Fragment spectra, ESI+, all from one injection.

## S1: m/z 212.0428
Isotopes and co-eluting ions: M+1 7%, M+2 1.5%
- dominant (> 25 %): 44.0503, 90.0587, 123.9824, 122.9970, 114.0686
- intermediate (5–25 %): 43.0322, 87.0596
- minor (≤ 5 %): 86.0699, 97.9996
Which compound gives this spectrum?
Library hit: Phosphocreatine; C4H10N3O5P; [M+H]+; CN(CC(=O)O)C(N)=NP(=O)(O)O. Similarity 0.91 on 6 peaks. Observed at 451 s.
Annotated peaks: 44.0503 C2H6N+

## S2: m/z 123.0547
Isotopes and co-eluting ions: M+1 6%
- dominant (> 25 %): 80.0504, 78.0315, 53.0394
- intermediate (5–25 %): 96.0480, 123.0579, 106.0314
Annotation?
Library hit: Nicotinamide; C6H6N2O; [M+H]+; NC(=O)c1cccnc1. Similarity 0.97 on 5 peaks. Observed at 458 s.
Annotated peaks: 80.0504 C5H6N+ (loss of HNCO) | 53.0394 C4H5+ (loss of C2H2N2O)

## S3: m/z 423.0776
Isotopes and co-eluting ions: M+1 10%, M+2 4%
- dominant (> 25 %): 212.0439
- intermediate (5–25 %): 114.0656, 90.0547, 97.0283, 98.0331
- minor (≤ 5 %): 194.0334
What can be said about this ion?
The ion is C8H21N6O10P2+. Likely class: Carboxylic acids and derivatives. Observed at 453 s.
Annotated peaks: 114.0656 C4H8N3O+ | 90.0547 C3H8NO2+

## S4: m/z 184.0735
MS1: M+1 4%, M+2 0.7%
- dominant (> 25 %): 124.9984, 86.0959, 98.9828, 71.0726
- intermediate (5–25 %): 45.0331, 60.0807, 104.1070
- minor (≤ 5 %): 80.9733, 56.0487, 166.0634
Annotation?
The ion is C5H15NO4P+. Observed at 498 s.
Annotated peaks: 124.9984 C2H6O4P+ (loss of C3H9N) | 104.1070 C5H14NO+ (loss of HPO3) | 98.9828 H4O4P+ (loss of C5H11N) | 86.0959 C5H12N+ (loss of H3PO4) | 80.9733 H2O3P+ | 60.0807 C3H10N+ | 45.0331 C2H5O+

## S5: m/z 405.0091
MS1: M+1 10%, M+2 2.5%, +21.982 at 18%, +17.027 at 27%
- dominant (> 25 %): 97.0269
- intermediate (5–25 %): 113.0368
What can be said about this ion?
[M+H]+ of C9H14N2O12P2: Uridine 5'-diphosphate, O=c1ccn(C2OC(COP(=O)(O)OP(=O)(O)O)C(O)C2O)c(=O)[nH]1, or an isomer much like it. Likely class: Pyrimidine nucleotides. Observed at 476 s.
Annotated peaks: 113.0368 C2H10O3P+ | 97.0269 C5H5O2+

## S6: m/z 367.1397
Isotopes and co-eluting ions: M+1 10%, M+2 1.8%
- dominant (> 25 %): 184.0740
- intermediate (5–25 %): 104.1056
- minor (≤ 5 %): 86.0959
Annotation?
The ion is C10H29N2O8P2+. Another ion of the same compound would help confirm this. Observed at 501 s.
Annotated peaks: 184.0740 C5H15NO4P+ | 104.1056 C5H14NO+ | 86.0959 C5H12N+

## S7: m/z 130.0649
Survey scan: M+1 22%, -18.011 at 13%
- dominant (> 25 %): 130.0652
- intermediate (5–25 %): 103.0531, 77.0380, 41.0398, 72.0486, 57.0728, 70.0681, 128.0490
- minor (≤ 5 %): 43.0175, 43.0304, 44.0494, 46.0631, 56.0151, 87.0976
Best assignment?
The ion is C9H8N+. Observed at 617 s.
Annotated peaks: 130.0652 C9H8N+ (precursor) | 103.0531 C8H7+ (loss of HCN) | 77.0380 C6H5+ (loss of C3H3N) | 41.0398 C3H5+ (loss of C6H3N)

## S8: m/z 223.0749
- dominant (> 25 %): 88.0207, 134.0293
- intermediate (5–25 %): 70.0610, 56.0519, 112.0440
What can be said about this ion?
Level 2: Cystathionine | C7H14N2O4S | [M+H]+ | NC(CCSCC(N)C(=O)O)C(=O)O. Class: Carboxylic acids and derivatives. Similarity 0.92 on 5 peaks. Observed at 463 s.
Annotated peaks: 88.0207 C3H6NS+

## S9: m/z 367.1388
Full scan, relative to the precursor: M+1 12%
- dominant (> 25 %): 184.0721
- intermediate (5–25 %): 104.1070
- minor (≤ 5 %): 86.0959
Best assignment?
The ion is C10H29N2O8P2+. Another ion of the same compound would help confirm this. Observed at 491 s.
Annotated peaks: 184.0721 C5H15NO4P+ | 104.1070 C5H14NO+

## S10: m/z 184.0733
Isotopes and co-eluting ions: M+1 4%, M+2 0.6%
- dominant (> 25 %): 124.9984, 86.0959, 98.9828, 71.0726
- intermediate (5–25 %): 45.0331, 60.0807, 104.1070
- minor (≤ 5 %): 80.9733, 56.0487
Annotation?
The ion is C5H15NO4P+. Observed at 491 s.
Annotated peaks: 124.9984 C2H6O4P+ (loss of C3H9N) | 104.1070 C5H14NO+ (loss of HPO3) | 98.9828 H4O4P+ (loss of C5H11N) | 86.0959 C5H12N+ (loss of H3PO4) | 80.9733 H2O3P+ | 60.0807 C3H10N+ | 45.0331 C2H5O+

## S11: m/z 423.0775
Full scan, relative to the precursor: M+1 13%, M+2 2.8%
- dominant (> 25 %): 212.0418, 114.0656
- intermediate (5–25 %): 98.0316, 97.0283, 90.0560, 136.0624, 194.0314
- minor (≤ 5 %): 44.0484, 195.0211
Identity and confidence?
The ion is C8H21N6O10P2+. Observed at 452 s.
Annotated peaks: 114.0656 C4H8N3O+ | 90.0560 C3H8NO2+ | 44.0484 C2H6N+

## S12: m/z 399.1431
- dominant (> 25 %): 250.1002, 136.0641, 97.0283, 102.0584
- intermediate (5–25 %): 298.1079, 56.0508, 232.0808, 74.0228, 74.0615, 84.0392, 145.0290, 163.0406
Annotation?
[M]+ of C15H23N6O5S: S-adenosyl-L-methionine, C[S+](CCC(N)C(=O)O)CC1OC(n2cnc3c(N)ncnc32)C(O)C1O, or an isomer much like it. Likely class: 5'-deoxyribonucleosides. Observed at 465 s.
Annotated peaks: 250.1002 C12H16N3OS+ | 232.0808 C10H10N5O2+ | 97.0283 C5H5O2+ | 74.0228 C2H4NO2+
Possible structures for C15H23N6O5S [M+H]+ (probability): S-adenosyl-L-methionine, C[S+](CCC(N)C(=O)O)CC1OC(n2cnc3c(N)ncnc32)C(O)C1O, p=0.30 | other, p=0.70

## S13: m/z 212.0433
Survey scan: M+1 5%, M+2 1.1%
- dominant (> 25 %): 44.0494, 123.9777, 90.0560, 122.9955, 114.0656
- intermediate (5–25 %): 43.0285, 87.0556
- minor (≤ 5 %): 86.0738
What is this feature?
Neutral formula C4H10N3O5P ([M+H]+); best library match Phosphocreatine, SMILES CN(CC(=O)O)C(N)=NP(=O)(O)O. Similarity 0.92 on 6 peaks. Observed at 452 s.
Annotated peaks: 123.9777 CH3NO4P+ (loss of C3H8N2O) | 114.0656 C4H8N3O+ (loss of H3PO4) | 90.0560 C3H8NO2+ | 87.0556 C3H7N2O+ | 44.0494 C2H6N+

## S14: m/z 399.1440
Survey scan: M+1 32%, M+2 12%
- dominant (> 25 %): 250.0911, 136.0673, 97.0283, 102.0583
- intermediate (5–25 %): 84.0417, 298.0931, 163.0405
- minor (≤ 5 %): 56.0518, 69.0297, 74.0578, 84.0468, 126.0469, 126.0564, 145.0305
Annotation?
Level 2: S-adenosyl-L-methionine | C15H22N6O5S | [M+H]+ | C[S+](CCC(N)C(=O)[O-])CC1OC(n2cnc3c(N)ncnc32)C(O)C1O. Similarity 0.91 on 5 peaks. Observed at 460 s.
Annotated peaks: 298.0931 C14H12N5O3+ | 97.0283 C5H5O2+

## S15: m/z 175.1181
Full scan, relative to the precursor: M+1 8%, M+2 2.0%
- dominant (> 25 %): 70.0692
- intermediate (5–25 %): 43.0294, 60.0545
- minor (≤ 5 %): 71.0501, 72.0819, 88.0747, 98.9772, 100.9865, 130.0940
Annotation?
Putatively Arginine (C6H14N4O2, [M+H]+): N=C(N)NCCCC(N)C(=O)O. Class: Organic acids and derivatives / Carboxylic acids and derivatives. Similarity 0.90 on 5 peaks. Observed at 460 s.
Annotated peaks: 72.0819 C4H10N+ | 71.0501 C4H7O+

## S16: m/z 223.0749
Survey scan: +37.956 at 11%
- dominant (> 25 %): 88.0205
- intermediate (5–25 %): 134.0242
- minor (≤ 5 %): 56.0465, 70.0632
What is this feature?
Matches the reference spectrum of Cystathionine. Formula C7H14N2O4S, ion [M+H]+, structure NC(CCSCC(N)C(=O)O)C(=O)O. Observed at 467 s.
Annotated peaks: 88.0205 C3H6NS+

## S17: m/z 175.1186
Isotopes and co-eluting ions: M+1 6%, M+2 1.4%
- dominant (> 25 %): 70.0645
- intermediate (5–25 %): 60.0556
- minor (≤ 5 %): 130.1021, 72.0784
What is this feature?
[M+H]+, C6H14N4O2, N=C(N)NCCCC(N)C(=O)O, Arginine [level 2]. Compound class: Organic acids and derivatives > Carboxylic acids and derivatives. Observed at 480 s.
Annotated peaks: 70.0645 C4H8N+

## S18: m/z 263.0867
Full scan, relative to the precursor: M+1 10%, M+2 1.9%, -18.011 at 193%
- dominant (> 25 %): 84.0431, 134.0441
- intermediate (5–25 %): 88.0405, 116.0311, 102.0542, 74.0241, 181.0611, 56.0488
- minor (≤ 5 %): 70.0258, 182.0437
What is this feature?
The ion is C9H15N2O7+. Observed at 472 s.
Annotated peaks: 181.0611 C8H9N2O3+ (loss of CH6O4) | 134.0441 C4H8NO4+ | 102.0542 C4H8NO2+ | 88.0405 C3H6NO2+ | 84.0431 C4H6NO+ | 74.0241 C2H4NO2+ | 56.0488 C3H6N+

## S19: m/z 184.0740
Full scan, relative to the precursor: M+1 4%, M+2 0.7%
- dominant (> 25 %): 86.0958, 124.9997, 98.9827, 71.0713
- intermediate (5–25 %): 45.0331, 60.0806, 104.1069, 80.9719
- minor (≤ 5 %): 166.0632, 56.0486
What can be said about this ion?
The ion is C5H15NO4P+. Observed at 490 s.
Annotated peaks: 124.9997 C2H6O4P+ (loss of C3H9N) | 104.1069 C5H14NO+ (loss of HPO3) | 98.9827 H4O4P+ (loss of C5H11N) | 86.0958 C5H12N+ (loss of H3PO4) | 60.0806 C3H10N+ | 45.0331 C2H5O+

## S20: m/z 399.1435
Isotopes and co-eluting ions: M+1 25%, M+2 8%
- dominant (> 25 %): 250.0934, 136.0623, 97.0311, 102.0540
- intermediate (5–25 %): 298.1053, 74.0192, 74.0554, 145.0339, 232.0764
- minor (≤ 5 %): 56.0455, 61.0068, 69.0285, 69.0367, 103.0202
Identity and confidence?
Level 2: S-adenosyl-L-methionine | C15H22N6O5S | [M+H]+ | C[S+](CCC(N)C(=O)[O-])CC1OC(n2cnc3c(N)ncnc32)C(O)C1O. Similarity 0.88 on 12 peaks. Observed at 463 s.
Annotated peaks: 250.0934 C10H12N5O3+ (piece *CC1OC(n2cnc3c(N)ncnc32)C(O)C1O) | 136.0623 C5H6N5+ protonated adenine | 103.0202 C4H7OS+ | 102.0540 C4H8NO2+

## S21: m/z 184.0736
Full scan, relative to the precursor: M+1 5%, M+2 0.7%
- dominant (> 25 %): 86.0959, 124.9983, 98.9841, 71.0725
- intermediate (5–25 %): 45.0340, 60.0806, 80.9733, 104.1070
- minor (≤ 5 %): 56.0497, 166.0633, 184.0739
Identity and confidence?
The ion is C5H15NO4P+. Observed at 495 s.
Annotated peaks: 184.0739 C5H15NO4P+ (precursor) | 124.9983 C2H6O4P+ (loss of C3H9N) | 104.1070 C5H14NO+ (loss of HPO3) | 98.9841 H4O4P+ (loss of C5H11N) | 86.0959 C5H12N+ (loss of H3PO4) | 80.9733 H2O3P+ | 60.0806 C3H10N+ | 45.0340 C2H5O+

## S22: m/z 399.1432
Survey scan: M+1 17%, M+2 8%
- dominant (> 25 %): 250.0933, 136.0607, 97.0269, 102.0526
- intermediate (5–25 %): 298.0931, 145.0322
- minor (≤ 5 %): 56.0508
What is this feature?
[M+H]+ of S-adenosyl-L-methionine (C15H22N6O5S); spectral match. C[S+](CCC(N)C(=O)[O-])CC1OC(n2cnc3c(N)ncnc32)C(O)C1O. Belongs to Nucleosides, nucleotides, and analogues / 5-deoxyribonucleosides. Observed at 511 s.
Annotated peaks: 298.0931 C14H12N5O3+ | 250.0933 C10H12N5O3+ (piece *CC1OC(n2cnc3c(N)ncnc32)C(O)C1O) | 145.0322 C6H9O2S+ | 56.0508 C3H6N+

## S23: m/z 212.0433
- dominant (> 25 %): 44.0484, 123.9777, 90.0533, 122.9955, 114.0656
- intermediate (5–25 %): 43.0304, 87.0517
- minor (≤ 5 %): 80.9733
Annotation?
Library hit: Phosphocreatine; C4H10N3O5P; [M+H]+; CN(CC(=O)O)C(N)=NP(=O)(O)O. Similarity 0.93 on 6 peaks. Observed at 460 s.
Annotated peaks: 123.9777 CH3NO4P+ (loss of C3H8N2O) | 114.0656 C4H8N3O+ (loss of H3PO4) | 90.0533 C3H8NO2+ | 44.0484 C2H6N+

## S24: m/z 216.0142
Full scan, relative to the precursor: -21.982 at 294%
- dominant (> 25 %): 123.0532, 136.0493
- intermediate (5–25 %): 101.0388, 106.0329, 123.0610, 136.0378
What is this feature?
The ion is C4H8N3NaO4P+. Another ion of the same compound would help confirm this. Observed at 453 s.
Annotated peaks: 123.0532 C4H8N2NaO+ (loss of NO3P)

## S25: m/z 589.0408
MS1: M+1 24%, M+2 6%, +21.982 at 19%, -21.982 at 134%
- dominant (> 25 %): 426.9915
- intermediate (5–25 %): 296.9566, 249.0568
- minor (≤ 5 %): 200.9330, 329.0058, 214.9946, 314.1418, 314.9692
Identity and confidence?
Level 3: C15H24N2O17P2 | [M+Na]+ | Uridine diphosphate glucose or isomer | O=c1ccn(C2OC(COP(=O)(O)OP(=O)(O)OC3OC(CO)C(O)C(O)C3O)C(O)C2O)c(=O)[nH]1. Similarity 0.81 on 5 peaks. Observed at 456 s.
Annotated peaks: 426.9915 C9H14N2NaO12P2+ | 200.9330 C2H3O7P2+

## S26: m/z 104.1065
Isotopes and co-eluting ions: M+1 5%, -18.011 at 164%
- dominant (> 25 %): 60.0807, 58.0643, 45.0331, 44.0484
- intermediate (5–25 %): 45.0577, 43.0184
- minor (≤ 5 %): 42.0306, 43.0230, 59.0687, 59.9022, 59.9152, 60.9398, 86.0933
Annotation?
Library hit: Choline; C5H14NO; [M]+; C[N+](C)(C)CCO. Belongs to Organic nitrogen compounds > Organonitrogen compounds. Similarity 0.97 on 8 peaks. Observed at 491 s.
Annotated peaks: 60.0807 C3H10N+ protonated trimethylamine | 58.0643 C3H8N+ dimethyliminium | 45.0331 C2H5O+ (loss of C3H9N) | 44.0484 C2H6N+ (loss of C3H8O) | 43.0184 C2H3O+ (loss of C3H11N)

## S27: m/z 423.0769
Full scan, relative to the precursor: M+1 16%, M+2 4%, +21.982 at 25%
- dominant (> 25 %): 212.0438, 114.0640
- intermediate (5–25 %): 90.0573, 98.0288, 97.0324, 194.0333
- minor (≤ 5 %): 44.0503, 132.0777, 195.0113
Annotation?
The ion is C8H21N6O10P2+. Likely class: Carboxylic acids and derivatives. Observed at 461 s.

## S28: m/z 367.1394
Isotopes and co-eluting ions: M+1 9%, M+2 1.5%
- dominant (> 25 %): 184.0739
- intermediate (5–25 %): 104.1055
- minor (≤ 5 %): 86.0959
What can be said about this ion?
The ion is C10H29N2O8P2+. Another ion of the same compound would help confirm this. Observed at 496 s.
Annotated peaks: 184.0739 C5H15NO4P+ | 104.1055 C5H14NO+ | 86.0959 C5H12N+

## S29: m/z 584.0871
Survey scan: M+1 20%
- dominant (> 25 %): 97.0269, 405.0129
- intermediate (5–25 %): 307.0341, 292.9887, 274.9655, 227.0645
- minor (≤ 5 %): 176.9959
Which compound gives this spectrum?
C15H24N2O17P2, seen as [M+NH4]+. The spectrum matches Uridine diphosphate glucose, O=c1ccn(C2OC(COP(=O)(O)OP(=O)(O)OC3OC(CO)C(O)C(O)C3O)C(O)C2O)c(=O)[nH]1 (MSI level 2). Isomers are not excluded. Observed at 452 s.
Annotated peaks: 227.0645 C9H11N2O5+

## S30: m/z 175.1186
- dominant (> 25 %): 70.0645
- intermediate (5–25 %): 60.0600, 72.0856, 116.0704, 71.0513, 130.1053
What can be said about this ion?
Level 2: Arginine | C6H14N4O2 | [M+H]+ | NC(=N)NCCCC(N)C(=O)O. Belongs to Carboxylic acids and derivatives. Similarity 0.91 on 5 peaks. Observed at 475 s.
Annotated peaks: 116.0704 C5H10NO2+ (piece *CCCC(N)C(=O)O) | 70.0645 C4H8N+

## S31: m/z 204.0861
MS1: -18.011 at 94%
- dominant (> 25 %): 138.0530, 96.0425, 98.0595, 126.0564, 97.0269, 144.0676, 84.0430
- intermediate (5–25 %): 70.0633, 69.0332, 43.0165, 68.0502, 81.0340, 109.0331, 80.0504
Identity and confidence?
The ion is C8H14NO5+. Another ion of the same compound would help confirm this. Observed at 453 s.
Annotated peaks: 98.0595 C5H8NO+ | 97.0269 C5H5O2+ | 84.0430 C4H6NO+ | 81.0340 C5H5O+ | 80.0504 C5H6N+ | 69.0332 C4H5O+ | 68.0502 C4H6N+ | 43.0165 C2H3O+

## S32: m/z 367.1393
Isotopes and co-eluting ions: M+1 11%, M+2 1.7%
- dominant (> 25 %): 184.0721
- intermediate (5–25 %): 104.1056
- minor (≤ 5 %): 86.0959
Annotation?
The ion is C10H29N2O8P2+. Another ion of the same compound would help confirm this. Observed at 492 s.
Annotated peaks: 184.0721 C5H15NO4P+ | 104.1056 C5H14NO+ | 86.0959 C5H12N+

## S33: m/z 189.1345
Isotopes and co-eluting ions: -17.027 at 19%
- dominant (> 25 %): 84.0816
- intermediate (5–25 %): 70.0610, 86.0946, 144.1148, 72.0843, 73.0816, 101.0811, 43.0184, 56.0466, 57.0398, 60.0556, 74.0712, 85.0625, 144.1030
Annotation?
The ion is C7H17N4O2+. Likely class: Carboxylic acids and derivatives. Observed at 476 s.
Annotated peaks: 84.0816 C5H10N+ | 43.0184 C2H3O+

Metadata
Organism: Homo sapiens
Acquired on: ABI Sciex 6600 TripleTOF
Sample: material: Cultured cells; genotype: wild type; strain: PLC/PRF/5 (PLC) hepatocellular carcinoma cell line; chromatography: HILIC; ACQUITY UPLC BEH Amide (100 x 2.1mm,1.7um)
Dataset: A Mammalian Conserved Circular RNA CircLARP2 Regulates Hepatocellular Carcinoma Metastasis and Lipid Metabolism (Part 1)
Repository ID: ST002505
